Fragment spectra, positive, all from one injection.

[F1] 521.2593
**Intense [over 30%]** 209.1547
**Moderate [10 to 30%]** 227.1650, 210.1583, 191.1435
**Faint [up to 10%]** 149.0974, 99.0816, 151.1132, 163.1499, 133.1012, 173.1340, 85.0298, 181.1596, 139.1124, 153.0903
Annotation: Peaks explained: 227.1650 C13H23O3+, 209.1547 C13H21O2+, 191.1435 C13H19O+, 151.1132 C10H15O+, 149.0974 C10H13O+, 99.0816 C6H11O+. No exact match. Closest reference: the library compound, CC(=O)CCC1=C(C)C(OC2OC(CO)C(O)C(O)C2O)C(O)CC1(C)C ([M+H]+ 389.2170), shifted by +132.0423 (+C5H8O4). Formula C24H40O12, [M+H]+. The link is tentative. Observed at 187 s.

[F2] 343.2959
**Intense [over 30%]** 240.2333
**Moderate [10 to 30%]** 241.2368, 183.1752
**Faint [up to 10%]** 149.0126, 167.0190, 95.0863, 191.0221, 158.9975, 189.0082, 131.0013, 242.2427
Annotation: Ion formula C19H39N2O3+; adduct and structure open. Likely class: Carboxylic acids and derivatives. Observed at 311 s.

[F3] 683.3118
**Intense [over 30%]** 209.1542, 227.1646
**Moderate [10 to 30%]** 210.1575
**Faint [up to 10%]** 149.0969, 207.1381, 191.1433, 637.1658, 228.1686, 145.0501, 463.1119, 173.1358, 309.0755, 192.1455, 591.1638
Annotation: Fragments: 227.1646 C13H23O3+, 209.1542 C13H21O2+. Ion C30H51O17+, likely [M+H]+ of C30H50O17; structure open. Observed at 167 s.

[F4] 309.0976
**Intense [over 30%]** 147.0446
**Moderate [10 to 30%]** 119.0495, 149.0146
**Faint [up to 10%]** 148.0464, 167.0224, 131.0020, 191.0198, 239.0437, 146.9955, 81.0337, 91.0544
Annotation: Peaks explained: 147.0446 C9H7O2+, 119.0495 C8H7O+. Ion formula probably C15H17O7+. Likely class: Cinnamic acids and derivatives. Observed at 140 s.

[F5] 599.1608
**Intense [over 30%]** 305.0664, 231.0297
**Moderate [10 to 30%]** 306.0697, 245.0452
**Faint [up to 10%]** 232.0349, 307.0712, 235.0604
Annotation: Fragments: 305.0664 C15H13O7+, 245.0452 C13H9O5+, 231.0297 C12H7O5+. Ion formula C26H31O16+; adduct and structure open. Observed at 154 s.

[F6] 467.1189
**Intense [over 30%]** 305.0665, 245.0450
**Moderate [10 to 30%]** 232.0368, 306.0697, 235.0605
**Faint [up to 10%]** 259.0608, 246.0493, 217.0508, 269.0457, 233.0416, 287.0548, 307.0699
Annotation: Assigned ions: 305.0665 C15H13O7+, 259.0608 C14H11O5+, 245.0450 C13H9O5+, 217.0508 C12H9O4+. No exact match. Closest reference: khelloside, COc1c2ccoc2cc2oc(COC3OC(CO)C(O)C(O)C3O)cc(=O)c12 ([M+H]+ 409.1129), shifted by +58.0055 (+C2H2O2). Ion C21H23O12+, neutral C21H22O12. Treat the relationship as a lead only. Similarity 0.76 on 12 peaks. Observed at 154 s.

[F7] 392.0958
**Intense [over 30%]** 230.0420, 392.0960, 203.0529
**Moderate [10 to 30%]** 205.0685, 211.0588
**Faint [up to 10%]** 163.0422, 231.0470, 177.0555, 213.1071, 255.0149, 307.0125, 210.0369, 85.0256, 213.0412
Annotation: Peaks explained: 211.0588 C8H12NaO5+, 205.0685 C6H14NaO6+, 203.0529 C6H12NaO6+. Ion C16H19NNaO9+, likely [M+Na]+ of C16H19NO9; structure open. Observed at 34 s.
Ranked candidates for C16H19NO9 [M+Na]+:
  O=C(O)CC1(OC2OC(CO)C(O)C(O)C2O)C(=O)Nc2ccccc21 15%
  none of these 85%

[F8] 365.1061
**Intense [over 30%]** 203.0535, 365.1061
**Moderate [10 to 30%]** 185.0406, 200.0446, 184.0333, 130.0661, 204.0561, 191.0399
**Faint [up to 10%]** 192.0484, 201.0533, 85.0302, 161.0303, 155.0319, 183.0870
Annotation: Fragments: 203.0535 C6H12NaO6+, 183.0870 C6H15O6+, 155.0319 C5H8NaO4+. Ion formula C12H22NaO11+; adduct and structure open. Observed at 26 s.

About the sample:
Source: Malus domestica
Instrument: maXis
Material: apple cider
Strain: Fuji
Tags: apple cider
